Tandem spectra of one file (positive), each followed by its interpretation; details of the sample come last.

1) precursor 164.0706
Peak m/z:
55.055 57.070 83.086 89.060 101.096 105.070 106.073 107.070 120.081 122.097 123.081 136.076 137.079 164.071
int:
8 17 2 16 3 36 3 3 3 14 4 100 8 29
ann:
[C4H7+ loss of C5H3NO2] - - - - [C8H9+ loss of CHNO2] - - - - - [C8H10NO+ loss of CO] - [C9H10NO2+ (precursor)]
Assignment: Ion formula C9H10NO2+; adduct and structure open. May be an in-source fragment. Observed at 2.9 min.

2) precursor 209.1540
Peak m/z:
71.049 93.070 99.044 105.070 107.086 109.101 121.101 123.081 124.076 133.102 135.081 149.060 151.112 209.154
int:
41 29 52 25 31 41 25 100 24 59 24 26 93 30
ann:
[C4H7O+ loss of C9H14O] [C7H9+ loss of C6H12O2] [C5H7O2+ loss of C8H14] [C8H9+ loss of C5H12O2] [C8H11+ loss of C5H10O2] [C8H13+ loss of C5H8O2] [C9H13+ loss of C4H8O2] [C8H11O+ loss of C5H10O] - [C10H13+ loss of C3H8O2] [C9H11O+ loss of C4H10O] - [C10H15O+ loss of C3H6O] [C13H21O2+ (precursor)]
Assignment: Ion formula C13H21O2+; adduct and structure open. Observed at 2.9 min.

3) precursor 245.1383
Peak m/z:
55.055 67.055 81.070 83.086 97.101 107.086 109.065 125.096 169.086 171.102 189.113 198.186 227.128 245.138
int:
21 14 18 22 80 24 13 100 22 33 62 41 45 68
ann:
[C4H7+ loss of C8H14O5] [C5H7+ loss of C7H14O5] [C6H9+ loss of C6H12O5] [C6H11+ loss of C6H10O5] [C7H13+ loss of C5H8O5] [C8H11+ loss of C4H10O5] [C7H9O+ loss of C5H12O4] [C8H13O+ loss of C4H8O4] [C9H13O3+ loss of C3H8O2] [C9H15O3+ loss of C3H6O2] [C9H17O4+ loss of C3H4O] - [C12H19O4+ loss of H2O] [C12H21O5+ (precursor)]
Assignment: Ion formula C12H21O5+; adduct and structure open. Observed at 2.9 min.

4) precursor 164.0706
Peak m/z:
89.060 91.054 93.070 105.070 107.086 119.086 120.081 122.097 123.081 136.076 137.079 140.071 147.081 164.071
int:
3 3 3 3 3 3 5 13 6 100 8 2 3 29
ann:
- - - - - - [C8H10N+ loss of CO2] - - [C8H10NO+ loss of CO] - - - [C9H10NO2+ (precursor)]
Assignment: Ion formula C9H10NO2+; adduct and structure open. Observed at 3.1 min.
Chance of each structure for C9H11NO3 [M+H-H2O]+: Tyrosine, NC(Cc1ccc(O)cc1)C(=O)O: 0.15 | 2-(2-imino-6-oxocyclohexylidene)propanoic acid, CC(C(=O)O)=C1C(=N)CCCC1=O: 0.05 | CC(=O)c1c(CO)cnc(C)c1O: 0.04 | 3-Hydroxyphenylalanine, NC(Cc1cccc(O)c1)C(=O)O: 0.03 | none of these: 0.73

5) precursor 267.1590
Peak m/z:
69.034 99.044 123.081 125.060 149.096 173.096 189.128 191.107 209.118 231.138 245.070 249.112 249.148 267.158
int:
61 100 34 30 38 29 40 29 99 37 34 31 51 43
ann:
[C4H5O+ loss of C11H18O3] [C5H7O2+ loss of C10H16O2] [C8H11O+ loss of C7H12O3] [C7H9O2+ loss of C8H14O2] [C10H13O+ loss of C5H10O3] [C12H13O+ loss of C3H10O3] [C13H17O+ loss of C2H6O3] [C12H15O2+ loss of C3H8O2] [C12H17O3+ loss of C3H6O] [C15H19O2+ loss of 2 H2O] - - [C15H21O3+ loss of H2O] [C15H23O4+ (precursor)]
Assignment: Ion formula C15H23O4+; adduct and structure open. Observed at 3.1 min.

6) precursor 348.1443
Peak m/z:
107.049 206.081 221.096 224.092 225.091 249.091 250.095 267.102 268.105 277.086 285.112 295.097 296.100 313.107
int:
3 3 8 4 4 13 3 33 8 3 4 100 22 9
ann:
- - [C16H13O+ loss of C2H9NO5] - [C15H13O2+ loss of C3H9NO4] [C17H13O2+ loss of CH9NO4] - [C17H15O3+ loss of CH7NO3] - - - [C18H15O4+ loss of 2 H2O + NH3] - [C18H17O5+ loss of H2O + NH3]
Assignment: Likely formula C18H18O6 ([M+NH4]+, ion C18H22NO6+). Observed at 3.2 min.
Chance of each structure for C18H18O6 [M+NH4]+: O=C(O)CCc1ccc(O)c(-c2cc(CCC(=O)O)ccc2O)c1: 0.21 | 2,2-bis(3-hydroxyphenyl)hexanedioic acid, O=C(O)CCCC(C(=O)O)(c1cccc(O)c1)c1cccc(O)c1: 0.05 | none of these: 0.74

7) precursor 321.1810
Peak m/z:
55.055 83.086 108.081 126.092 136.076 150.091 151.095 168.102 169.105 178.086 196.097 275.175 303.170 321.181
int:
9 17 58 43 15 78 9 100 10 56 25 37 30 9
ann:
[C4H7+] [C6H11+] [C7H10N+] [C7H12NO+ loss of C10H13NO3] [C8H10NO+ loss of C9H15NO3] [C9H12NO+ loss of C8H13NO3] - [C9H14NO2+ loss of C8H11NO2] - [C10H12NO2+ loss of C7H13NO2] [C10H14NO3+ loss of C7H11NO] [C16H23N2O2+ loss of CH2O2] [C17H23N2O3+ loss of H2O] [C17H25N2O4+ (precursor)]
Assignment: Ion formula C17H25N2O4+; adduct and structure open. Observed at 3.3 min.

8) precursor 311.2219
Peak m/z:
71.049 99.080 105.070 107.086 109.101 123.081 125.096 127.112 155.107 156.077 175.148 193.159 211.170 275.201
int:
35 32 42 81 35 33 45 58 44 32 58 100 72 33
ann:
[C4H7O+] [C6H11O+] [C8H9+] [C8H11+] [C8H13+] [C8H11O+ loss of C10H20O3] [C8H13O+ loss of C10H18O3] [C8H15O+ loss of C10H16O3] [C9H15O2+ loss of C9H16O2] - [C13H19+ loss of C5H12O4] [C13H21O+ loss of C5H10O3] [C13H23O2+ loss of C5H8O2] [C18H27O2+ loss of 2 H2O]
Assignment: Ion formula C18H31O4+; adduct and structure open. Observed at 3.5 min.

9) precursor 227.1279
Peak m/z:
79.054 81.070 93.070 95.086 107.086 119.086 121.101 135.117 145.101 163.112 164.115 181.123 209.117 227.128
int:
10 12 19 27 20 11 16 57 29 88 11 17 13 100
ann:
[C6H7+ loss of C6H12O4] [C6H9+ loss of C6H10O4] [C7H9+ loss of C5H10O4] [C7H11+ loss of C5H8O4] [C8H11+ loss of C4H8O4] [C9H11+ loss of C3H8O4] [C9H13+ loss of C3H6O4] [C10H15+ loss of C2H4O4] [C11H13+ loss of CH6O4] [C11H15O+ loss of CH2O2 + H2O] - [C11H17O2+ loss of CH2O2] [C12H17O3+ loss of H2O] [C12H19O4+ (precursor)]
Assignment: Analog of Dodecanedioic acid (O=C(O)CCCCCCCCCCC(=O)O); mass difference -4.0313, -H4. That gives C12H18O4 ([M+H]+). Treat the relationship as a lead only. Observed at 3.5 min.

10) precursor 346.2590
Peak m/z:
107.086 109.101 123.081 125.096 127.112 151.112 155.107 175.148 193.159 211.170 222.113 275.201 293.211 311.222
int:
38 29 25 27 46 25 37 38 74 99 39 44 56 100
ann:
[C8H11+] [C8H13+] [C8H11O+] [C8H13O+] [C8H15O+] [C10H15O+ loss of C8H21NO4] [C9H15O2+ loss of C9H21NO3] [C13H19+ loss of C5H17NO5] - [C13H23O2+ loss of C5H13NO3] - [C18H27O2+ loss of H9NO3] [C18H29O3+ loss of 2 H2O + NH3] [C18H31O4+ loss of H2O + NH3]
Assignment: Likely formula C18H32O5 ([M+NH4]+, ion C18H36NO5+). Observed at 3.5 min.

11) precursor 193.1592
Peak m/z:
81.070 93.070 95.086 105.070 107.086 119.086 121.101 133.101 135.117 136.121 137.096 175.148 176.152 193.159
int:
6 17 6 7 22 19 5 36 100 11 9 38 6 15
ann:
[C6H9+ loss of C7H12O] [C7H9+ loss of C6H12O] [C7H11+ loss of C6H10O] [C8H9+ loss of C5H12O] [C8H11+ loss of C5H10O] [C9H11+ loss of C4H10O] [C9H13+ loss of C4H8O] [C10H13+ loss of C3H8O] [C10H15+ loss of C3H6O] - [C9H13O+ loss of C4H8] [C13H19+ loss of H2O] - [C13H21O+ (precursor)]
Assignment: Ion formula C13H21O+; adduct and structure open. Observed at 3.7 min.

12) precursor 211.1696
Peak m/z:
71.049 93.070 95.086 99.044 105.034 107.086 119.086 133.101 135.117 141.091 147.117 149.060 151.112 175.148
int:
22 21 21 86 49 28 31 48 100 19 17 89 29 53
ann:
[C4H7O+ loss of C9H16O] [C7H9+ loss of C6H14O2] [C7H11+ loss of C6H12O2] [C5H7O2+ loss of C8H16] - [C8H11+ loss of C5H12O2] - [C10H13+ loss of C3H10O2] [C10H15+ loss of C3H8O2] [C8H13O2+ loss of C5H10] [C11H15+ loss of C2H8O2] - [C10H15O+ loss of C3H8O] [C13H19+ loss of 2 H2O]
Assignment: Likely formula C13H22O2 ([M+H]+, ion C13H23O2+). Observed at 3.7 min.

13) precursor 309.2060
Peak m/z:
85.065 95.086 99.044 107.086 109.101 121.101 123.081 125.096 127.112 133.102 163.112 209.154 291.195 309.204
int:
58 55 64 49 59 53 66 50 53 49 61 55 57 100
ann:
[C5H9O+] [C7H11+] [C5H7O2+] [C8H11+] [C8H13+] [C9H13+ loss of C9H16O4] [C8H11O+ loss of C10H18O3] [C8H13O+ loss of C10H16O3] [C8H15O+ loss of C10H14O3] [C10H13+ loss of C8H16O4] [C11H15O+ loss of C7H14O3] [C13H21O2+ loss of C5H8O2] [C18H27O3+ loss of H2O] [C18H29O4+ (precursor)]
Assignment: Ion formula C18H29O4+; adduct and structure open. Observed at 3.7 min.

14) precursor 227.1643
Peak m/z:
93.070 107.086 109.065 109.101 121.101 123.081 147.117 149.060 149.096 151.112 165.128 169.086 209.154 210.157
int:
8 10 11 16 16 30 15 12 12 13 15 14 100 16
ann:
[C7H9+ loss of C6H14O3] [C8H11+ loss of C5H12O3] [C7H9O+ loss of C6H14O2] [C8H13+ loss of C5H10O3] [C9H13+ loss of C4H10O3] [C8H11O+ loss of C5H12O2] [C11H15+ loss of C2H8O3] - [C10H13O+ loss of C3H10O2] [C10H15O+ loss of C3H8O2] [C11H17O+ loss of C2H6O2] [C9H13O3+ loss of C4H10] [C13H21O2+ loss of H2O] -
Assignment: Ion formula C13H23O3+; adduct and structure open. Observed at 3.8 min.

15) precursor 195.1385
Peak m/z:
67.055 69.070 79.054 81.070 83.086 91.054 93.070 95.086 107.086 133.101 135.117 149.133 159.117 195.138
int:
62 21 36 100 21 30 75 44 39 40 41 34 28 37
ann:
[C5H7+ loss of C7H12O2] [C5H9+ loss of C7H10O2] [C6H7+ loss of C6H12O2] [C6H9+ loss of C6H10O2] [C6H11+ loss of C6H8O2] [C7H7+ loss of C5H12O2] [C7H9+ loss of C5H10O2] [C7H11+ loss of C5H8O2] [C8H11+ loss of C4H8O2] [C10H13+ loss of C2H6O2] [C10H15+ loss of C2H4O2] [C11H17+ loss of CH2O2] [C12H15+ loss of 2 H2O] [C12H19O2+ (precursor)]
Assignment: Ion formula C12H19O2+; adduct and structure open. Observed at 3.8 min.

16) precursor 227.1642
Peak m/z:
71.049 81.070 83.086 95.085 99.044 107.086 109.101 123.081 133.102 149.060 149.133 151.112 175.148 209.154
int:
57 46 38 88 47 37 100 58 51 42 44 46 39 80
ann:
[C4H7O+ loss of C9H16O2] [C6H9+ loss of C7H14O3] [C6H11+ loss of C7H12O3] [C7H11+ loss of C6H12O3] [C5H7O2+ loss of C8H16O] [C8H11+ loss of C5H12O3] [C8H13+ loss of C5H10O3] [C8H11O+ loss of C5H12O2] [C10H13+ loss of C3H10O3] - [C11H17+ loss of C2H6O3] [C10H15O+ loss of C3H8O2] - [C13H21O2+ loss of H2O]
Assignment: Likely formula C13H22O3 ([M+H]+, ion C13H23O3+). Observed at 4.0 min.

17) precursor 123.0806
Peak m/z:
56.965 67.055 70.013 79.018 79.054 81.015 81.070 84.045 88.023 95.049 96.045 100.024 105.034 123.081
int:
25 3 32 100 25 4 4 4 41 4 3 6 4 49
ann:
- - - [C5H3O+ loss of C3H8] [C6H7+ loss of C2H4O] - - - - [C6H7O+ loss of C2H4] - - - [C8H11O+ (precursor)]
Assignment: Likely formula C8H10O ([M+H]+, ion C8H11O+). Observed at 4.0 min.

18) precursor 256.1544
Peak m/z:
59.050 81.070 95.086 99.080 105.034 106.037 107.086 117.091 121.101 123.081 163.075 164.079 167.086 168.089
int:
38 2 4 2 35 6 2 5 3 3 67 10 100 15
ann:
[C3H7O+ loss of C10H15NO3] - - - [C7H5O+ loss of C6H17NO3] - - [C6H13O2+ loss of C7H9NO2] - - [C10H11O2+ loss of C3H11NO2] - [C13H11+ loss of H11NO4] -
Assignment: Likely formula C13H18O4 ([M+NH4]+, ion C13H22NO4+). Likely class: Benzene and substituted derivatives. Observed at 4.0 min.
Chance of each structure for C13H18O4 [M+NH4]+: 1-(2-hydroxypropoxy)propan-2-yl benzoate, CC(O)COCC(C)OC(=O)c1ccccc1: 0.14 | 1-(1-hydroxypropan-2-yloxy)propan-2-yl benzoate, CC(CO)OCC(C)OC(=O)c1ccccc1: 0.09 | 2-(2-hydroxypropoxy)propyl benzoate, CC(O)COC(C)COC(=O)c1ccccc1: 0.05 | 2-(1-hydroxypropan-2-yloxy)propyl benzoate, CC(CO)OC(C)COC(=O)c1ccccc1: 0.04 | 3-(3-hydroxypropoxy)propyl benzoate, O=C(OCCCOCCCO)c1ccccc1: 0.03 | none of these: 0.65

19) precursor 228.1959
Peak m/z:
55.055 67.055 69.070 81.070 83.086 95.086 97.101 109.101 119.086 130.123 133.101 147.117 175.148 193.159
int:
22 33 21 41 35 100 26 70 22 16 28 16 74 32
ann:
[C4H7+ loss of C9H19NO2] [C5H7+ loss of C8H19NO2] [C5H9+ loss of C8H17NO2] [C6H9+ loss of C7H17NO2] [C6H11+ loss of C7H15NO2] [C7H11+ loss of C6H15NO2] [C7H13+ loss of C6H13NO2] [C8H13+ loss of C5H13NO2] [C9H11+ loss of C4H15NO2] [C7H16NO+ loss of C6H10O] [C10H13+ loss of C3H13NO2] [C11H15+ loss of C2H11NO2] [C13H19+ loss of 2 H2O + NH3] [C13H21O+ loss of H2O + NH3]
Assignment: Ion formula C13H26NO2+; adduct and structure open. Observed at 4.0 min.

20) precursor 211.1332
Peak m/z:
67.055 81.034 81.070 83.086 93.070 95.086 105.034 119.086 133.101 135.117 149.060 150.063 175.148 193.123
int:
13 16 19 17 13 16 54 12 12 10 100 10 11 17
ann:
[C5H7+ loss of C7H12O3] [C5H5O+ loss of C7H14O2] [C6H9+ loss of C6H10O3] [C6H11+ loss of C6H8O3] [C7H9+ loss of C5H10O3] [C7H11+ loss of C5H8O3] [C7H5O+ loss of C5H14O2] [C9H11+ loss of C3H8O3] [C10H13+ loss of C2H6O3] [C10H15+ loss of C2H4O3] [C9H9O2+ loss of C3H10O] - - [C12H17O2+ loss of H2O]
Assignment: Ion formula C12H19O3+; adduct and structure open. Observed at 4.1 min.

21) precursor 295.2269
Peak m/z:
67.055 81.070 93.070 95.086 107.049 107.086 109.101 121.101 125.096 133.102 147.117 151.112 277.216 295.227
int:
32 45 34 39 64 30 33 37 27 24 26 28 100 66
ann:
[C5H7+] [C6H9+] [C7H9+] [C7H11+] [C7H7O+ loss of C11H24O2] [C8H11+ loss of C10H20O3] [C8H13+ loss of C10H18O3] [C9H13+ loss of C9H18O3] [C8H13O+ loss of C10H18O2] [C10H13+ loss of C8H18O3] [C11H15+ loss of C7H16O3] [C10H15O+ loss of C8H16O2] [C18H29O2+ loss of H2O] [C18H31O3+ (precursor)]
Assignment: Ion formula C18H31O3+; adduct and structure open. Observed at 4.2 min.

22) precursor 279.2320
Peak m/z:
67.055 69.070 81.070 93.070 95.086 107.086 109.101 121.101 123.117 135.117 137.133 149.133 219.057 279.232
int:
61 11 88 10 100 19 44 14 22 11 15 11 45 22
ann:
[C5H7+] [C5H9+] [C6H9+ loss of C12H22O2] [C7H9+ loss of C11H22O2] [C7H11+ loss of C11H20O2] [C8H11+ loss of C10H20O2] [C8H13+ loss of C10H18O2] [C9H13+ loss of C9H18O2] [C9H15+ loss of C9H16O2] [C10H15+ loss of C8H16O2] [C10H17+ loss of C8H14O2] [C11H17+ loss of C7H14O2] - [C18H31O2+ (precursor)]
Assignment: Ion formula C18H31O2+; adduct and structure open. Observed at 4.3 min.

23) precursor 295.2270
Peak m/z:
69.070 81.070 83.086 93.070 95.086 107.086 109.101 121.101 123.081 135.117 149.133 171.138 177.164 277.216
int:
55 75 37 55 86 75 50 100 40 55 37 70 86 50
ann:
[C5H9+] [C6H9+] [C6H11+] [C7H9+] [C7H11+] [C8H11+ loss of C10H20O3] [C8H13+ loss of C10H18O3] [C9H13+ loss of C9H18O3] [C8H11O+ loss of C10H20O2] [C10H15+ loss of C8H16O3] [C11H17+ loss of C7H14O3] [C10H19O2+ loss of C8H12O] [C13H21+ loss of C5H10O3] [C18H29O2+ loss of H2O]
Assignment: Ion formula C18H31O3+; adduct and structure open. Observed at 4.3 min.

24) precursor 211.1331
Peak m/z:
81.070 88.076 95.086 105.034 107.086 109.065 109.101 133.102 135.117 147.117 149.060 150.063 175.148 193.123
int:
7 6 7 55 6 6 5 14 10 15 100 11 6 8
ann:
[C6H9+ loss of C6H10O3] - [C7H11+ loss of C5H8O3] [C7H5O+ loss of C5H14O2] [C8H11+ loss of C4H8O3] [C7H9O+ loss of C5H10O2] [C8H13+ loss of C4H6O3] [C10H13+ loss of C2H6O3] [C10H15+ loss of C2H4O3] [C11H15+ loss of CH2O2 + H2O] [C9H9O2+ loss of C3H10O] - - [C12H17O2+ loss of H2O]
Assignment: Ion formula C12H19O3+; adduct and structure open. Observed at 4.4 min.

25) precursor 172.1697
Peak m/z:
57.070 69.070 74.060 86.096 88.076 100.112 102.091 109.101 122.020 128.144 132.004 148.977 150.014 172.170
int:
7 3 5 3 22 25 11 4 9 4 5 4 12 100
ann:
[C4H9+ loss of C6H13NO] [C5H9+ loss of C5H13NO] [C3H8NO+ loss of C7H14] [C5H12N+ loss of C5H10O] [C4H10NO+ loss of C6H12] [C6H14N+ loss of C4H8O] [C5H12NO+ loss of C5H10] [C8H13+ loss of C2H9NO] - [C8H18N+ loss of C2H4O] - - - [C10H22NO+ (precursor)]
Assignment: Likely formula C10H21NO ([M+H]+, ion C10H22NO+). Observed at 4.4 min.
Chance of each structure for C10H21NO [M+H]+: N,N-Dimethyloctanamide, CCCCCCCC(=O)N(C)C: 0.08 | N-pentylpentanamide, CCCCCNC(=O)CCCC: 0.05 | Decanamide, CCCCCCCCCC(N)=O: 0.05 | none of these: 0.82

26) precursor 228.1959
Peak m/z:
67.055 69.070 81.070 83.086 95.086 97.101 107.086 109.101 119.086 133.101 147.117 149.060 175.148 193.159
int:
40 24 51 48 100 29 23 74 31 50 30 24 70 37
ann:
[C5H7+ loss of C8H19NO2] [C5H9+ loss of C8H17NO2] [C6H9+ loss of C7H17NO2] [C6H11+ loss of C7H15NO2] [C7H11+ loss of C6H15NO2] [C7H13+ loss of C6H13NO2] [C8H11+ loss of C5H15NO2] [C8H13+ loss of C5H13NO2] [C9H11+ loss of C4H15NO2] [C10H13+ loss of C3H13NO2] [C11H15+ loss of C2H11NO2] - [C13H19+ loss of 2 H2O + NH3] [C13H21O+ loss of H2O + NH3]
Assignment: Ion formula C13H26NO2+; adduct and structure open. Likely class: Fatty Acyls. Observed at 4.5 min.

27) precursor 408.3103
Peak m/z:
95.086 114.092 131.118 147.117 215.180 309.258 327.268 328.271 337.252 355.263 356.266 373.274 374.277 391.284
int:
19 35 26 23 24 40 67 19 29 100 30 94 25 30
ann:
[C7H11+] - - [C11H15+] [C16H23+ loss of C8H19NO4] [C23H33+ loss of CH9NO4] [C23H35O+ loss of CH7NO3] - [C24H33O+ loss of H9NO3] [C24H35O2+ loss of 2 H2O + NH3] - [C24H37O3+ loss of H2O + NH3] - [C24H39O4+ loss of NH3]
Assignment: Ion formula C24H42NO4+; adduct and structure open. Observed at 4.5 min.

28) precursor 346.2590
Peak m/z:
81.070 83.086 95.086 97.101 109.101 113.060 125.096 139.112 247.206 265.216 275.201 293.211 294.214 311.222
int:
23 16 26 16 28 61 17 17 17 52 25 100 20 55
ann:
[C6H9+] [C6H11+] [C7H11+] [C7H13+] [C8H13+] [C6H9O2+] [C8H13O+] [C9H15O+] [C17H27O+ loss of CH9NO4] [C17H29O2+ loss of CH7NO3] [C18H27O2+ loss of H9NO3] [C18H29O3+ loss of 2 H2O + NH3] - [C18H31O4+ loss of H2O + NH3]
Assignment: Likely formula C18H32O5 ([M+NH4]+, ion C18H36NO5+). Observed at 4.5 min.

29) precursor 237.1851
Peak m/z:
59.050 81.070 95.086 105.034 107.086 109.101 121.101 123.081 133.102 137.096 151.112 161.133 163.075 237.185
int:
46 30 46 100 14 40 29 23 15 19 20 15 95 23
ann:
[C3H7O+ loss of C12H18O] [C6H9+ loss of C9H16O2] [C7H11+ loss of C8H14O2] [C7H5O+ loss of C8H20O] [C8H11+ loss of C7H14O2] [C8H13+ loss of C7H12O2] [C9H13+ loss of C6H12O2] [C8H11O+ loss of C7H14O] [C10H13+ loss of C5H12O2] [C9H13O+ loss of C6H12O] [C10H15O+ loss of C5H10O] [C12H17+ loss of C3H8O2] - [C15H25O2+ (precursor)]
Assignment: Ion formula C15H25O2+; adduct and structure open. Observed at 4.6 min.

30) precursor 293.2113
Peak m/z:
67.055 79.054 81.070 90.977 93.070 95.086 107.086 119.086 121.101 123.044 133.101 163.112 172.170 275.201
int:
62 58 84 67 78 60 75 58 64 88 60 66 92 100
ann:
[C5H7+] [C6H7+] [C6H9+] - [C7H9+] [C7H11+ loss of C11H18O3] [C8H11+ loss of C10H18O3] [C9H11+ loss of C9H18O3] [C9H13+ loss of C9H16O3] [C7H7O2+ loss of C11H22O] [C10H13+ loss of C8H16O3] [C11H15O+ loss of C7H14O2] - [C18H27O2+ loss of H2O]
Assignment: Ion formula C18H29O3+; adduct and structure open. Observed at 4.6 min.

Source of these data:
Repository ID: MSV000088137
